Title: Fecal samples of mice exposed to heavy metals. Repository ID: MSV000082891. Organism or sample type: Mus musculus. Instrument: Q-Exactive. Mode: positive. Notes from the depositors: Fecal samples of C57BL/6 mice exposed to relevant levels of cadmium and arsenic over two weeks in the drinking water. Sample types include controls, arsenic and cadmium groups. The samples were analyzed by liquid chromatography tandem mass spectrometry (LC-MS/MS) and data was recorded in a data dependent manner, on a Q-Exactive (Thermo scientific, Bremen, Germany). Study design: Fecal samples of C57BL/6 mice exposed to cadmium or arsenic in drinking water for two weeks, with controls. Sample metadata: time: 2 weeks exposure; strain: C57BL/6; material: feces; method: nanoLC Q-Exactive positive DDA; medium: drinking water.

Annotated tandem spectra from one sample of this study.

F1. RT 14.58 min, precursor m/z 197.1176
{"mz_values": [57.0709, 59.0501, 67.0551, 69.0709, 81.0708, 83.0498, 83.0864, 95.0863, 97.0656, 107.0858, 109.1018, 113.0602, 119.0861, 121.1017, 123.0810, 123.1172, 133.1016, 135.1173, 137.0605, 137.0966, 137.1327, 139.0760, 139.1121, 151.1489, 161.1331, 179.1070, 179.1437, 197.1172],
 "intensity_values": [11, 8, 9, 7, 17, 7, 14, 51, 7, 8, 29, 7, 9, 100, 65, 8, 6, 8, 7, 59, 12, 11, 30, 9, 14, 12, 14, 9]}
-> The ion is C11H17O3+.
Fragment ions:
  57.0709: C4H9+ loss of C7H8O3
  59.0501: C3H7O+ loss of C8H10O2
  67.0551: C5H7+ loss of C6H10O3
  69.0709: C5H9+ loss of C6H8O3
  81.0708: C6H9+ loss of C5H8O3
  83.0498: C5H7O+ loss of C6H10O2
  83.0864: C6H11+ loss of C5H6O3
  95.0863: C7H11+ loss of C4H6O3
  97.0656: C6H9O+ loss of C5H8O2
  107.0858: C8H11+ loss of C3H6O3
  109.1018: C8H13+ loss of C3H4O3
  113.0602: C6H9O2+ loss of C5H8O
  119.0861: C9H11+ loss of C2H6O3
  121.1017: C9H13+ loss of C2H4O3
  123.0810: C8H11O+ loss of C3H6O2
  123.1172: C9H15+ loss of C2H2O3
  133.1016: C10H13+ loss of CH2O2 + H2O
  135.1173: C10H15+ loss of CH2O3
  137.0605: C8H9O2+ loss of C3H8O
  137.0966: C9H13O+ loss of C2H4O2
  139.0760: C8H11O2+ loss of C3H6O
  139.1121: C9H15O+ loss of C2H2O2
  179.1070: C11H15O2+ loss of H2O
  197.1172: C11H17O3+ precursor

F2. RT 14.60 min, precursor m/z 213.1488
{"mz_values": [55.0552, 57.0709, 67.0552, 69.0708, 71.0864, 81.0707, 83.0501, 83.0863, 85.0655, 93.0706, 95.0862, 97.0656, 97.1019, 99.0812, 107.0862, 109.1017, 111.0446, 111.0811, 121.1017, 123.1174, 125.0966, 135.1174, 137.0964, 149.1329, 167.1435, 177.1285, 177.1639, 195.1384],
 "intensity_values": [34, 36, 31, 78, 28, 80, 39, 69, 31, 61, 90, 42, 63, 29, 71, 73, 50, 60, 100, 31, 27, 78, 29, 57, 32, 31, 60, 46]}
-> The ion is C12H21O3+.
Fragment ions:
  55.0552: C4H7+ loss of C8H14O3
  57.0709: C4H9+ loss of C8H12O3
  67.0552: C5H7+ loss of C7H14O3
  69.0708: C5H9+ loss of C7H12O3
  71.0864: C5H11+ loss of C7H10O3
  81.0707: C6H9+ loss of C6H12O3
  83.0501: C5H7O+ loss of C7H14O2
  83.0863: C6H11+ loss of C6H10O3
  85.0655: C5H9O+ loss of C7H12O2
  93.0706: C7H9+ loss of C5H12O3
  95.0862: C7H11+ loss of C5H10O3
  97.0656: C6H9O+ loss of C6H12O2
  97.1019: C7H13+ loss of C5H8O3
  99.0812: C6H11O+ loss of C6H10O2
  107.0862: C8H11+ loss of C4H10O3
  109.1017: C8H13+ loss of C4H8O3
  111.0446: C6H7O2+ loss of C6H14O
  111.0811: C7H11O+ loss of C5H10O2
  121.1017: C9H13+ loss of C3H8O3
  123.1174: C9H15+ loss of C3H6O3
  125.0966: C8H13O+ loss of C4H8O2
  135.1174: C10H15+ loss of C2H6O3
  137.0964: C9H13O+ loss of C3H8O2
  149.1329: C11H17+ loss of CH2O2 + H2O
  167.1435: C11H19O+ loss of CH2O2
  177.1285: C12H17O+ loss of 2 H2O
  195.1384: C12H19O2+ loss of H2O

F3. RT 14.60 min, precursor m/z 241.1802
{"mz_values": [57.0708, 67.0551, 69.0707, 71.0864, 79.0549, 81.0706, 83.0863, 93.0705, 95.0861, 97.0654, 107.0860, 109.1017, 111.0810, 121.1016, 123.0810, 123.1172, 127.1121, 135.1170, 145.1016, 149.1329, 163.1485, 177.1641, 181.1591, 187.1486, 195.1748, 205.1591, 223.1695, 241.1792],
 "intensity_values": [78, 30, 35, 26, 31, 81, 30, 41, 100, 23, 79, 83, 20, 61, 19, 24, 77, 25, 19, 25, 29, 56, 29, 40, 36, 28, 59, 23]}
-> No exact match. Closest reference: 8-hydroxy-8-(3-octyloxiran-2-yl)octanoic acid, CCCCCCCCC1OC1C(O)CCCCCCC(=O)O ([M+H-H2O]+ 297.2424), shifted by -56.0626 (-C4H8). That gives C14H25O3+. The formula is firmer than the structure.
Fragment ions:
  57.0708: C4H9+ loss of C10H16O3
  67.0551: C5H7+ loss of C9H18O3
  69.0707: C5H9+ loss of C9H16O3
  71.0864: C5H11+ loss of C9H14O3
  79.0549: C6H7+ loss of C8H18O3
  81.0706: C6H9+ loss of C8H16O3
  83.0863: C6H11+ loss of C8H14O3
  93.0705: C7H9+ loss of C7H16O3
  95.0861: C7H11+ loss of C7H14O3
  97.0654: C6H9O+ loss of C8H16O2
  107.0860: C8H11+ loss of C6H14O3
  109.1017: C8H13+ loss of C6H12O3
  111.0810: C7H11O+ loss of C7H14O2
  121.1016: C9H13+ loss of C5H12O3
  123.0810: C8H11O+ loss of C6H14O2
  123.1172: C9H15+ loss of C5H10O3
  135.1170: C10H15+ loss of C4H10O3
  149.1329: C11H17+ loss of C3H8O3
  177.1641: C13H21+ loss of CH2O2 + H2O
  187.1486: C14H19+ loss of 3 H2O
  195.1748: C13H23O+ loss of CH2O2
  205.1591: C14H21O+ loss of 2 H2O
  223.1695: C14H23O2+ loss of H2O
  241.1792: C14H25O3+ precursor

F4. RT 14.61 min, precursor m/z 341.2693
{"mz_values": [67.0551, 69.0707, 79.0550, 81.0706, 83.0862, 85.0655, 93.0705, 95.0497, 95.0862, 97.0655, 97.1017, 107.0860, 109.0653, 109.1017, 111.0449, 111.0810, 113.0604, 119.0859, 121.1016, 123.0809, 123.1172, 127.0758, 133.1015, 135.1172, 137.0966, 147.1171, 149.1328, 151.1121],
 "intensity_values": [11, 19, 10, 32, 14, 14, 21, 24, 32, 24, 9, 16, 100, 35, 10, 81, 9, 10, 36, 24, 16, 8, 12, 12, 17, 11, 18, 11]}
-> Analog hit: methyl (2E,4E,8E)-7,13-dihydroxy-4,8,12-trimethyltetradeca-2,4,8-trienoate | COC(=O)C=CC(C)=CCC(O)C(C)=CCCC(C)C(C)O | [M+H]+ | delta +30.0470 | +C2H6. So [M+H]+ of C20H36O4. The scaffold is a hypothesis.
Fragment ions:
  67.0551: C5H7+
  69.0707: C5H9+
  79.0550: C6H7+
  81.0706: C6H9+
  83.0862: C6H11+
  85.0655: C5H9O+
  93.0705: C7H9+
  95.0497: C6H7O+
  95.0862: C7H11+
  97.0655: C6H9O+
  97.1017: C7H13+
  107.0860: C8H11+
  109.0653: C7H9O+
  109.1017: C8H13+
  111.0810: C7H11O+
  113.0604: C6H9O2+
  119.0859: C9H11+
  121.1016: C9H13+
  123.0809: C8H11O+
  123.1172: C9H15+
  127.0758: C7H11O2+
  133.1015: C10H13+
  135.1172: C10H15+
  147.1171: C11H15+ loss of C9H22O4
  149.1328: C11H17+ loss of C9H20O4
  151.1121: C10H15O+ loss of C10H22O3

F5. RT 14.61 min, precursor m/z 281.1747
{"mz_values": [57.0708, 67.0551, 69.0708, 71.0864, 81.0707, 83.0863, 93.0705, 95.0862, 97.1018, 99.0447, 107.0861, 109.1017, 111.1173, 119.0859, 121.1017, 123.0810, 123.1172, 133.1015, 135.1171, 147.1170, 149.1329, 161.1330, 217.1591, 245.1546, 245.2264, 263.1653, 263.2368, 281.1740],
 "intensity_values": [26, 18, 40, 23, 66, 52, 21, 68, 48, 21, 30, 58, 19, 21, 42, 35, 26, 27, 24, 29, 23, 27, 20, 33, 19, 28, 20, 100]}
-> No annotation.

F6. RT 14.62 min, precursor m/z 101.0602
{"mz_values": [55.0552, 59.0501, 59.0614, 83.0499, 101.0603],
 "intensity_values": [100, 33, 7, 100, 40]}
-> The ion is C5H9O2+. Likely class: Lactones. May be an in-source fragment.
Fragment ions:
  55.0552: C4H7+ loss of CH2O2
  59.0501: C3H7O+ loss of C2H2O
  83.0499: C5H7O+ loss of H2O
  101.0603: C5H9O2+ precursor

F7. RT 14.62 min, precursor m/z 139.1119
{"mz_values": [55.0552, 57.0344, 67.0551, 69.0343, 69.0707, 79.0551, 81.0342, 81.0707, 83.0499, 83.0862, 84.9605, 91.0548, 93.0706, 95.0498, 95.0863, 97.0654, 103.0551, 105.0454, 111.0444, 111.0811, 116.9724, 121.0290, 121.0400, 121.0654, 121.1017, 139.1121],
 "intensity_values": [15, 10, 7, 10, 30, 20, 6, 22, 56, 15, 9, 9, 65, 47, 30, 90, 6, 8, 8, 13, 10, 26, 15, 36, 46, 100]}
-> The ion is C9H15O+.
Fragment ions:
  55.0552: C4H7+ loss of C5H8O
  57.0344: C3H5O+ loss of C6H10
  67.0551: C5H7+ loss of C4H8O
  69.0343: C4H5O+ loss of C5H10
  69.0707: C5H9+ loss of C4H6O
  79.0551: C6H7+ loss of C3H8O
  81.0342: C5H5O+ loss of C4H10
  81.0707: C6H9+ loss of C3H6O
  83.0499: C5H7O+ loss of C4H8
  83.0862: C6H11+ loss of C3H4O
  91.0548: C7H7+ loss of C2H8O
  93.0706: C7H9+ loss of C2H6O
  95.0498: C6H7O+ loss of C3H8
  95.0863: C7H11+ loss of C2H4O
  97.0654: C6H9O+ loss of C3H6
  111.0811: C7H11O+ loss of C2H4
  121.1017: C9H13+ loss of H2O
  139.1121: C9H15O+ precursor

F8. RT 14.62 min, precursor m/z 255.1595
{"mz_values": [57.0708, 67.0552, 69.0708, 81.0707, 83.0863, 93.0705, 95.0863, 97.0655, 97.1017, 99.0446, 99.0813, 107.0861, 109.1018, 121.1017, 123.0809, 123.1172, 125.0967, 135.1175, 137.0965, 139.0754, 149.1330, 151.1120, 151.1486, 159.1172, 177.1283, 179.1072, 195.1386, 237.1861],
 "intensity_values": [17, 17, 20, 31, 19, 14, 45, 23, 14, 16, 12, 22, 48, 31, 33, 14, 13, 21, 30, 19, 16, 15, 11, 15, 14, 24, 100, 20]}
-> C14H23O4+; most likely C14H22O4 as [M+H]+. No structure assigned.
Fragment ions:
  57.0708: C4H9+ loss of C10H14O4
  67.0552: C5H7+ loss of C9H16O4
  69.0708: C5H9+ loss of C9H14O4
  81.0707: C6H9+ loss of C8H14O4
  83.0863: C6H11+ loss of C8H12O4
  93.0705: C7H9+ loss of C7H14O4
  95.0863: C7H11+ loss of C7H12O4
  97.0655: C6H9O+ loss of C8H14O3
  97.1017: C7H13+ loss of C7H10O4
  99.0446: C5H7O2+ loss of C9H16O2
  99.0813: C6H11O+ loss of C8H12O3
  107.0861: C8H11+ loss of C6H12O4
  109.1018: C8H13+ loss of C6H10O4
  121.1017: C9H13+ loss of C5H10O4
  123.0809: C8H11O+ loss of C6H12O3
  123.1172: C9H15+ loss of C5H8O4
  125.0967: C8H13O+ loss of C6H10O3
  135.1175: C10H15+ loss of C4H8O4
  137.0965: C9H13O+ loss of C5H10O3
  139.0754: C8H11O2+ loss of C6H12O2
  149.1330: C11H17+ loss of C3H6O4
  151.1120: C10H15O+ loss of C4H8O3
  151.1486: C11H19+ loss of C3H4O4
  159.1172: C12H15+ loss of C2H8O4
  177.1283: C12H17O+ loss of C2H6O3
  179.1072: C11H15O2+ loss of C3H8O2
  195.1386: C12H19O2+ loss of C2H4O2

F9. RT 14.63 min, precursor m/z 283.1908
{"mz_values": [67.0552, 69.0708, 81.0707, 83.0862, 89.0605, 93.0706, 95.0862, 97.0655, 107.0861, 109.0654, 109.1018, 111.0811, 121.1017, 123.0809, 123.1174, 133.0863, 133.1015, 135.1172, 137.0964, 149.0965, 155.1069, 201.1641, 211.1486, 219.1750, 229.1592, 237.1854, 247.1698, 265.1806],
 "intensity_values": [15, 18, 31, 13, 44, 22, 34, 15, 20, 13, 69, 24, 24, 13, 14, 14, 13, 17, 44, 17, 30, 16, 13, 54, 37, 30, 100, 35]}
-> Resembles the [M+H-H2O]+ spectrum of FA 18:2;O3 (m/z 311.2217); the precursor differs by -C2H4. Ion formula C16H27O4+. The formula is firmer than the structure.
Fragment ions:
  67.0552: C5H7+
  69.0708: C5H9+
  81.0707: C6H9+
  83.0862: C6H11+
  93.0706: C7H9+ loss of C9H18O4
  95.0862: C7H11+ loss of C9H16O4
  97.0655: C6H9O+ loss of C10H18O3
  107.0861: C8H11+ loss of C8H16O4
  109.0654: C7H9O+ loss of C9H18O3
  109.1018: C8H13+ loss of C8H14O4
  111.0811: C7H11O+ loss of C9H16O3
  121.1017: C9H13+ loss of C7H14O4
  123.0809: C8H11O+ loss of C8H16O3
  123.1174: C9H15+ loss of C7H12O4
  133.1015: C10H13+ loss of C6H14O4
  135.1172: C10H15+ loss of C6H12O4
  137.0964: C9H13O+ loss of C7H14O3
  149.0965: C10H13O+ loss of C6H14O3
  201.1641: C15H21+ loss of CH6O4
  211.1486: C16H19+ loss of H8O4
  229.1592: C16H21O+ loss of 3 H2O
  247.1698: C16H23O2+ loss of 2 H2O
  265.1806: C16H25O3+ loss of H2O

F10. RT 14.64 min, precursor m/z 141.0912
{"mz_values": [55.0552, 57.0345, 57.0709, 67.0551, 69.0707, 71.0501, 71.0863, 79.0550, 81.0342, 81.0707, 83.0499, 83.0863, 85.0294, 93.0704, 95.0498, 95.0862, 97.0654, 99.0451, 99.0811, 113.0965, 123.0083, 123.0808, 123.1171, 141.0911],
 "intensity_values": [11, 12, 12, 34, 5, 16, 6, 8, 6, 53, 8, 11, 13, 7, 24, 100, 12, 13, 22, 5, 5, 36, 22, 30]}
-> The ion is C8H13O2+.
Fragment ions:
  55.0552: C4H7+ loss of C4H6O2
  57.0345: C3H5O+ loss of C5H8O
  57.0709: C4H9+ loss of C4H4O2
  67.0551: C5H7+ loss of C3H6O2
  69.0707: C5H9+ loss of C3H4O2
  71.0501: C4H7O+ loss of C4H6O
  71.0863: C5H11+ loss of C3H2O2
  79.0550: C6H7+ loss of C2H6O2
  81.0342: C5H5O+ loss of C3H8O
  81.0707: C6H9+ loss of C2H4O2
  83.0499: C5H7O+ loss of C3H6O
  83.0863: C6H11+ loss of C2H2O2
  85.0294: C4H5O2+ loss of C4H8
  93.0704: C7H9+ loss of CH4O2
  95.0498: C6H7O+ loss of C2H6O
  95.0862: C7H11+ loss of CH2O2
  97.0654: C6H9O+ loss of C2H4O
  99.0451: C5H7O2+ loss of C3H6
  99.0811: C6H11O+ loss of C2H2O
  113.0965: C7H13O+ loss of CO
  123.0808: C8H11O+ loss of H2O
  141.0911: C8H13O2+ precursor

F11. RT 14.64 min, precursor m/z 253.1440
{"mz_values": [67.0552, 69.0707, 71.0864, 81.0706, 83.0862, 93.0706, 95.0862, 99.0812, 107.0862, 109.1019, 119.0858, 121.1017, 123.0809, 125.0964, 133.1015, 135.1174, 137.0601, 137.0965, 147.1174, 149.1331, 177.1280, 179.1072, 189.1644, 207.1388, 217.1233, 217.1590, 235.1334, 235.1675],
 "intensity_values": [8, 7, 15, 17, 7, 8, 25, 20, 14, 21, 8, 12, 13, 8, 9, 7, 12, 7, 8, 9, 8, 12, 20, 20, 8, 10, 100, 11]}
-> C14H21O4+; most likely C14H20O4 as [M+H]+. No structure assigned.
Fragment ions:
  67.0552: C5H7+ loss of C9H14O4
  69.0707: C5H9+ loss of C9H12O4
  71.0864: C5H11+ loss of C9H10O4
  81.0706: C6H9+ loss of C8H12O4
  83.0862: C6H11+ loss of C8H10O4
  93.0706: C7H9+ loss of C7H12O4
  95.0862: C7H11+ loss of C7H10O4
  99.0812: C6H11O+ loss of C8H10O3
  107.0862: C8H11+ loss of C6H10O4
  109.1019: C8H13+ loss of C6H8O4
  119.0858: C9H11+ loss of C5H10O4
  121.1017: C9H13+ loss of C5H8O4
  123.0809: C8H11O+ loss of C6H10O3
  125.0964: C8H13O+ loss of C6H8O3
  133.1015: C10H13+ loss of C4H8O4
  135.1174: C10H15+ loss of C4H6O4
  137.0601: C8H9O2+ loss of C6H12O2
  137.0965: C9H13O+ loss of C5H8O3
  147.1174: C11H15+ loss of C3H6O4
  149.1331: C11H17+ loss of C3H4O4
  177.1280: C12H17O+ loss of C2H4O3
  179.1072: C11H15O2+ loss of C3H6O2
  207.1388: C13H19O2+ loss of CH2O2
  217.1233: C14H17O2+ loss of 2 H2O
  235.1334: C14H19O3+ loss of H2O
Ranked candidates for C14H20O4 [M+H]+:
  2-(3,4-dihydroxyphenyl)ethyl hexanoate, CCCCCC(=O)OCCc1ccc(O)c(O)c1: 0.05
  (4-hydroxy-3-methoxyphenyl)methyl hexanoate, CCCCCC(=O)OCc1ccc(O)c(OC)c1: 0.03
  none of these: 0.92

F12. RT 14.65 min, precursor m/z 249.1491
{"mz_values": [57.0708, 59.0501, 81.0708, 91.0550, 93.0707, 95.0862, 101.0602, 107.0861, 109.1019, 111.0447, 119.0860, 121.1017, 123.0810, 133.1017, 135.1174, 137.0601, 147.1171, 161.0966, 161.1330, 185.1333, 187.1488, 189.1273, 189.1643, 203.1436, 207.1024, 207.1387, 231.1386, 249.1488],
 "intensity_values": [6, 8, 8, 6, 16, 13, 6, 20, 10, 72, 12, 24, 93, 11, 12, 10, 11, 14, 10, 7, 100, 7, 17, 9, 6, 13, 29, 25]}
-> The ion is C15H21O3+.
Fragment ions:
  57.0708: C4H9+ loss of C11H12O3
  59.0501: C3H7O+ loss of C12H14O2
  81.0708: C6H9+ loss of C9H12O3
  91.0550: C7H7+ loss of C8H14O3
  93.0707: C7H9+ loss of C8H12O3
  95.0862: C7H11+ loss of C8H10O3
  101.0602: C5H9O2+ loss of C10H12O
  107.0861: C8H11+ loss of C7H10O3
  109.1019: C8H13+ loss of C7H8O3
  111.0447: C6H7O2+ loss of C9H14O
  119.0860: C9H11+ loss of C6H10O3
  121.1017: C9H13+ loss of C6H8O3
  123.0810: C8H11O+ loss of C7H10O2
  133.1017: C10H13+ loss of C5H8O3
  135.1174: C10H15+ loss of C5H6O3
  137.0601: C8H9O2+ loss of C7H12O
  147.1171: C11H15+ loss of C4H6O3
  161.0966: C11H13O+ loss of C4H8O2
  161.1330: C12H17+ loss of C3H4O3
  185.1333: C14H17+ loss of CH2O2 + H2O
  187.1488: C14H19+ loss of CH2O3
  189.1273: C13H17O+ loss of C2H4O2
  203.1436: C14H19O+ loss of CH2O2
  207.1024: C12H15O3+ loss of C3H6
  207.1387: C13H19O2+ loss of C2H2O
  231.1386: C15H19O2+ loss of H2O
  249.1488: C15H21O3+ precursor

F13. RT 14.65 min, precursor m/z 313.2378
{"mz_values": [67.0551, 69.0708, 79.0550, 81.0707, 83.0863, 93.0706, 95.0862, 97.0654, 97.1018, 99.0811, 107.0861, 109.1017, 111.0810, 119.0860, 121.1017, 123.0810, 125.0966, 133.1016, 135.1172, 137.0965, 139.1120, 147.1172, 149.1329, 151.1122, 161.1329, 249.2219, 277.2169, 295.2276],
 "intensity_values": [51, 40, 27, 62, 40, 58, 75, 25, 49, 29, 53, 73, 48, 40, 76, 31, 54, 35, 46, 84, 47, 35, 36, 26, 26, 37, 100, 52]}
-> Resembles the [M+H-H2O]+ spectrum of FA 18:2;O3 (m/z 311.2217); the precursor differs by +H2. Ion formula C18H33O4+. Most simply two more hydrogens (a reduced form), position undetermined. Treat the relationship as a lead only.
Fragment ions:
  67.0551: C5H7+
  69.0708: C5H9+
  79.0550: C6H7+
  81.0707: C6H9+
  83.0863: C6H11+
  93.0706: C7H9+
  95.0862: C7H11+
  97.0654: C6H9O+
  97.1018: C7H13+
  99.0811: C6H11O+
  107.0861: C8H11+
  109.1017: C8H13+
  111.0810: C7H11O+
  119.0860: C9H11+ loss of C9H22O4
  121.1017: C9H13+ loss of C9H20O4
  123.0810: C8H11O+ loss of C10H22O3
  125.0966: C8H13O+ loss of C10H20O3
  133.1016: C10H13+ loss of C8H20O4
  135.1172: C10H15+ loss of C8H18O4
  137.0965: C9H13O+ loss of C9H20O3
  139.1120: C9H15O+ loss of C9H18O3
  147.1172: C11H15+ loss of C7H18O4
  149.1329: C11H17+ loss of C7H16O4
  151.1122: C10H15O+ loss of C8H18O3
  161.1329: C12H17+ loss of C6H16O4
  277.2169: C18H29O2+ loss of 2 H2O
  295.2276: C18H31O3+ loss of H2O

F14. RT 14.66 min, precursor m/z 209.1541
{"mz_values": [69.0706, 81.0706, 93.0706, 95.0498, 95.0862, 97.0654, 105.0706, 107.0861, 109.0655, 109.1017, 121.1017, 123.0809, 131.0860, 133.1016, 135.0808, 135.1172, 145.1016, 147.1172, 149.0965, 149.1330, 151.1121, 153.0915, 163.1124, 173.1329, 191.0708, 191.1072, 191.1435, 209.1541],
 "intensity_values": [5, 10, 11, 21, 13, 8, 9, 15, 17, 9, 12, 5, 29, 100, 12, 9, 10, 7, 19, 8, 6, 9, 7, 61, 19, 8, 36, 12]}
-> The ion is C13H21O2+.
Fragment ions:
  69.0706: C5H9+ loss of C8H12O2
  81.0706: C6H9+ loss of C7H12O2
  93.0706: C7H9+ loss of C6H12O2
  95.0498: C6H7O+ loss of C7H14O
  95.0862: C7H11+ loss of C6H10O2
  97.0654: C6H9O+ loss of C7H12O
  105.0706: C8H9+ loss of C5H12O2
  107.0861: C8H11+ loss of C5H10O2
  109.0655: C7H9O+ loss of C6H12O
  109.1017: C8H13+ loss of C5H8O2
  121.1017: C9H13+ loss of C4H8O2
  123.0809: C8H11O+ loss of C5H10O
  131.0860: C10H11+ loss of C3H10O2
  133.1016: C10H13+ loss of C3H8O2
  135.0808: C9H11O+ loss of C4H10O
  135.1172: C10H15+ loss of C3H6O2
  145.1016: C11H13+ loss of C2H8O2
  147.1172: C11H15+ loss of C2H6O2
  149.0965: C10H13O+ loss of C3H8O
  149.1330: C11H17+ loss of C2H4O2
  151.1121: C10H15O+ loss of C3H6O
  153.0915: C9H13O2+ loss of C4H8
  163.1124: C11H15O+ loss of C2H6O
  173.1329: C13H17+ loss of 2 H2O
  191.1435: C13H19O+ loss of H2O
  209.1541: C13H21O2+ precursor

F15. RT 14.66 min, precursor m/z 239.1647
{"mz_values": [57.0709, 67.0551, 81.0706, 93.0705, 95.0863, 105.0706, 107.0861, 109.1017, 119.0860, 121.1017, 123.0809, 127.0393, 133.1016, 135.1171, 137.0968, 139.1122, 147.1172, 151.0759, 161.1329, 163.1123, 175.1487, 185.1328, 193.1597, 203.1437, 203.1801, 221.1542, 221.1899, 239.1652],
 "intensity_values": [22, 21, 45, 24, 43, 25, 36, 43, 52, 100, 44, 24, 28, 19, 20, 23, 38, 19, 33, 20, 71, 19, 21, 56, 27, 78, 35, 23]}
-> The ion is C14H23O3+.
Fragment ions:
  57.0709: C4H9+ loss of C10H14O3
  67.0551: C5H7+ loss of C9H16O3
  81.0706: C6H9+ loss of C8H14O3
  93.0705: C7H9+ loss of C7H14O3
  95.0863: C7H11+ loss of C7H12O3
  105.0706: C8H9+ loss of C6H14O3
  107.0861: C8H11+ loss of C6H12O3
  109.1017: C8H13+ loss of C6H10O3
  119.0860: C9H11+ loss of C5H12O3
  121.1017: C9H13+ loss of C5H10O3
  123.0809: C8H11O+ loss of C6H12O2
  127.0393: C6H7O3+ loss of C8H16
  133.1016: C10H13+ loss of C4H10O3
  135.1171: C10H15+ loss of C4H8O3
  137.0968: C9H13O+ loss of C5H10O2
  139.1122: C9H15O+ loss of C5H8O2
  147.1172: C11H15+ loss of C3H8O3
  151.0759: C9H11O2+ loss of C5H12O
  161.1329: C12H17+ loss of C2H6O3
  163.1123: C11H15O+ loss of C3H8O2
  175.1487: C13H19+ loss of CH2O2 + H2O
  185.1328: C14H17+ loss of 3 H2O
  193.1597: C13H21O+ loss of CH2O2
  203.1437: C14H19O+ loss of 2 H2O
  221.1542: C14H21O2+ loss of H2O
  239.1652: C14H23O3+ precursor

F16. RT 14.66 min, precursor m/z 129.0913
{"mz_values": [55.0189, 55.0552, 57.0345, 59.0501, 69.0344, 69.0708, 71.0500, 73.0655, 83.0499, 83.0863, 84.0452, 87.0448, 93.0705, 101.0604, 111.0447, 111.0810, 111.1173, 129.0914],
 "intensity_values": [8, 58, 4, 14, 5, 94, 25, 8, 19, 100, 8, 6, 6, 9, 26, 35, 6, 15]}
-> C7H13O2+; most likely C7H12O2 as [M+H]+. No structure assigned.
Fragment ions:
  55.0189: C3H3O+ loss of C4H10O
  55.0552: C4H7+ loss of C3H6O2
  57.0345: C3H5O+ loss of C4H8O
  59.0501: C3H7O+ loss of C4H6O
  69.0344: C4H5O+ loss of C3H8O
  69.0708: C5H9+ loss of C2H4O2
  71.0500: C4H7O+ loss of C3H6O
  73.0655: C4H9O+ loss of C3H4O
  83.0499: C5H7O+ loss of C2H6O
  83.0863: C6H11+ loss of CH2O2
  87.0448: C4H7O2+ loss of C3H6
  93.0705: C7H9+ loss of 2 H2O
  101.0604: C5H9O2+ loss of C2H4
  111.0810: C7H11O+ loss of H2O
  129.0914: C7H13O2+ precursor

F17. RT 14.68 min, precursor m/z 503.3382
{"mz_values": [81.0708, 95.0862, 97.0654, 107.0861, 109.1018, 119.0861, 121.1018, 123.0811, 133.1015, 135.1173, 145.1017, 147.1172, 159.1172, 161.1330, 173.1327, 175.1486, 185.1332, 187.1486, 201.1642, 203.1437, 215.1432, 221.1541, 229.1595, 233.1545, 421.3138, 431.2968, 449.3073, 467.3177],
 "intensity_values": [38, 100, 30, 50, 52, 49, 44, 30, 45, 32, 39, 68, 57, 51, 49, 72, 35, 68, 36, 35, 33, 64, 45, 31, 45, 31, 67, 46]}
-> C30H47O6+; most likely C30H46O6 as [M+H]+. No structure assigned.
Fragment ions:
  81.0708: C6H9+
  95.0862: C7H11+
  97.0654: C6H9O+
  107.0861: C8H11+
  109.1018: C8H13+
  119.0861: C9H11+
  121.1018: C9H13+
  123.0811: C8H11O+
  133.1015: C10H13+
  135.1173: C10H15+
  145.1017: C11H13+
  147.1172: C11H15+
  159.1172: C12H15+
  161.1330: C12H17+
  173.1327: C13H17+
  175.1486: C13H19+
  185.1332: C14H17+
  187.1486: C14H19+
  201.1642: C15H21+
  203.1437: C14H19O+
  215.1432: C15H19O+
  221.1541: C14H21O2+
  229.1595: C16H21O+
  233.1545: C15H21O2+
  421.3138: C29H41O2+ loss of CH6O4
  431.2968: C30H39O2+ loss of H8O4
  449.3073: C30H41O3+ loss of 3 H2O
  467.3177: C30H43O4+ loss of 2 H2O

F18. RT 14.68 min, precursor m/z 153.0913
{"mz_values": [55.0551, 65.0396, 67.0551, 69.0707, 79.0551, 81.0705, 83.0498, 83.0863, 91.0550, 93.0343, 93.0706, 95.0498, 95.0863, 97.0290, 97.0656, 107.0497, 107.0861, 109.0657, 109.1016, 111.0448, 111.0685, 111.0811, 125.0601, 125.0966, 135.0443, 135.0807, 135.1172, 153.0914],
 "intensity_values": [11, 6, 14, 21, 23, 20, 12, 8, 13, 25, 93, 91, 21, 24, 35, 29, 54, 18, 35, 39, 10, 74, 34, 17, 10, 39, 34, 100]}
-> The ion is C9H13O2+.
Fragment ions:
  55.0551: C4H7+ loss of C5H6O2
  65.0396: C5H5+ loss of C4H8O2
  67.0551: C5H7+ loss of C4H6O2
  69.0707: C5H9+ loss of C4H4O2
  79.0551: C6H7+ loss of C3H6O2
  81.0705: C6H9+ loss of C3H4O2
  83.0498: C5H7O+ loss of C4H6O
  83.0863: C6H11+ loss of C3H2O2
  91.0550: C7H7+ loss of C2H6O2
  93.0343: C6H5O+ loss of C3H8O
  93.0706: C7H9+ loss of C2H4O2
  95.0498: C6H7O+ loss of C3H6O
  95.0863: C7H11+ loss of C2H2O2
  97.0290: C5H5O2+ loss of C4H8
  97.0656: C6H9O+ loss of C3H4O
  107.0497: C7H7O+ loss of C2H6O
  107.0861: C8H11+ loss of CH2O2
  109.0657: C7H9O+ loss of C2H4O
  109.1016: C8H13+ loss of CO2
  111.0448: C6H7O2+ loss of C3H6
  111.0811: C7H11O+ loss of C2H2O
  125.0601: C7H9O2+ loss of C2H4
  125.0966: C8H13O+ loss of CO
  135.0807: C9H11O+ loss of H2O
  153.0914: C9H13O2+ precursor

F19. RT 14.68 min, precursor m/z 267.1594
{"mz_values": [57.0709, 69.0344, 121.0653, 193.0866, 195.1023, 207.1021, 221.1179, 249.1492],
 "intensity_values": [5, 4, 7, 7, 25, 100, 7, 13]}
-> The ion is C15H23O4+.
Fragment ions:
  57.0709: C4H9+
  69.0344: C4H5O+ loss of C11H18O3
  121.0653: C8H9O+ loss of C7H14O3
  193.0866: C11H13O3+ loss of C4H10O
  195.1023: C11H15O3+ loss of C4H8O
  207.1021: C12H15O3+ loss of C3H8O
  221.1179: C13H17O3+ loss of C2H6O
  249.1492: C15H21O3+ loss of H2O

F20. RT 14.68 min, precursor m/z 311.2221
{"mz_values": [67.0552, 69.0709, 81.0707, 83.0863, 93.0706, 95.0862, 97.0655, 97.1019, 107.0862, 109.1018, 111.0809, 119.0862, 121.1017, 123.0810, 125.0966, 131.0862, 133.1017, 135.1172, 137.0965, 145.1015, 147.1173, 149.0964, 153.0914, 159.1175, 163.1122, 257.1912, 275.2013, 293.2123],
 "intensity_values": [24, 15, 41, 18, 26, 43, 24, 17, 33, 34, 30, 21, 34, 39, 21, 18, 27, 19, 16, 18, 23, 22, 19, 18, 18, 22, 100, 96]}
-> The ion is C18H31O4+.
Fragment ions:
  67.0552: C5H7+
  69.0709: C5H9+
  81.0707: C6H9+
  83.0863: C6H11+
  93.0706: C7H9+
  95.0862: C7H11+
  97.0655: C6H9O+
  97.1019: C7H13+
  107.0862: C8H11+
  109.1018: C8H13+
  111.0809: C7H11O+
  119.0862: C9H11+ loss of C9H20O4
  121.1017: C9H13+ loss of C9H18O4
  123.0810: C8H11O+ loss of C10H20O3
  125.0966: C8H13O+ loss of C10H18O3
  131.0862: C10H11+ loss of C8H20O4
  133.1017: C10H13+ loss of C8H18O4
  135.1172: C10H15+ loss of C8H16O4
  137.0965: C9H13O+ loss of C9H18O3
  145.1015: C11H13+ loss of C7H18O4
  147.1173: C11H15+ loss of C7H16O4
  149.0964: C10H13O+ loss of C8H18O3
  153.0914: C9H13O2+ loss of C9H18O2
  159.1175: C12H15+ loss of C6H16O4
  163.1122: C11H15O+ loss of C7H16O3
  257.1912: C18H25O+ loss of 3 H2O
  275.2013: C18H27O2+ loss of 2 H2O
  293.2123: C18H29O3+ loss of H2O

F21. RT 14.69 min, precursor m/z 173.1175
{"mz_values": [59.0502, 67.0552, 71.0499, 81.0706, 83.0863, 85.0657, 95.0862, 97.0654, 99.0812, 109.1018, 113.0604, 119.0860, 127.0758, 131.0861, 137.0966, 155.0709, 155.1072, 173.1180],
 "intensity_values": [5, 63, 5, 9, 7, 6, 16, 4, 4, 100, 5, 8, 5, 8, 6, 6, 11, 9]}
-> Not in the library, but it fragments like FA 9:2 offset by +18.0106 = +H2O. That gives C9H17O3+. Suggests water added: a hydrated form, or a less dehydrated ion of the same compound. The link is tentative.
Fragment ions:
  59.0502: C3H7O+ loss of C6H10O2
  67.0552: C5H7+ loss of C4H10O3
  71.0499: C4H7O+ loss of C5H10O2
  81.0706: C6H9+ loss of C3H8O3
  83.0863: C6H11+ loss of C3H6O3
  85.0657: C5H9O+ loss of C4H8O2
  95.0862: C7H11+ loss of C2H6O3
  97.0654: C6H9O+ loss of C3H8O2
  99.0812: C6H11O+ loss of C3H6O2
  109.1018: C8H13+ loss of CH2O2 + H2O
  113.0604: C6H9O2+ loss of C3H8O
  119.0860: C9H11+ loss of 3 H2O
  127.0758: C7H11O2+ loss of C2H6O
  137.0966: C9H13O+ loss of 2 H2O
  155.1072: C9H15O2+ loss of H2O
  173.1180: C9H17O3+ precursor

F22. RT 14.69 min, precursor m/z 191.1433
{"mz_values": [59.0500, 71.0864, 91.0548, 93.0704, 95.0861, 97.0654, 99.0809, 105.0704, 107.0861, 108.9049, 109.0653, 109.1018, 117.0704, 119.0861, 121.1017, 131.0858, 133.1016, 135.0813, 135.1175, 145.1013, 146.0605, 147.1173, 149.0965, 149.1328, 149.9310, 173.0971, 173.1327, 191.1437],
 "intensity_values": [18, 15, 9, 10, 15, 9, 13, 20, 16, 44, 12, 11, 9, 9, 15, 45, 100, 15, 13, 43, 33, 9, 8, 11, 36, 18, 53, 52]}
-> The ion is C13H19O+.
Fragment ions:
  59.0500: C3H7O+ loss of C10H12
  71.0864: C5H11+ loss of C8H8O
  91.0548: C7H7+ loss of C6H12O
  93.0704: C7H9+ loss of C6H10O
  95.0861: C7H11+ loss of C6H8O
  97.0654: C6H9O+ loss of C7H10
  99.0809: C6H11O+ loss of C7H8
  105.0704: C8H9+ loss of C5H10O
  107.0861: C8H11+ loss of C5H8O
  109.0653: C7H9O+ loss of C6H10
  109.1018: C8H13+ loss of C5H6O
  117.0704: C9H9+ loss of C4H10O
  119.0861: C9H11+ loss of C4H8O
  121.1017: C9H13+ loss of C4H6O
  131.0858: C10H11+ loss of C3H8O
  133.1016: C10H13+ loss of C3H6O
  135.0813: C9H11O+ loss of C4H8
  135.1175: C10H15+ loss of C3H4O
  145.1013: C11H13+ loss of C2H6O
  147.1173: C11H15+ loss of C2H4O
  149.0965: C10H13O+ loss of C3H6
  149.1328: C11H17+ loss of C2H2O
  173.1327: C13H17+ loss of H2O
  191.1437: C13H19O+ precursor
Ranked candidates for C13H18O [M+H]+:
  4-(2,6,6-trimethylcyclohex-2-en-1-ylidene)but-3-en-2-one, CC(=O)C=C=C1C(C)=CCCC1(C)C: 0.22
  4-(6,6-dimethyl-2-bicyclo[3.1.1]hept-2-enyl)but-3-en-2-one, CC(=O)C=CC1=CCC2CC1C2(C)C: 0.08
  none of these: 0.70
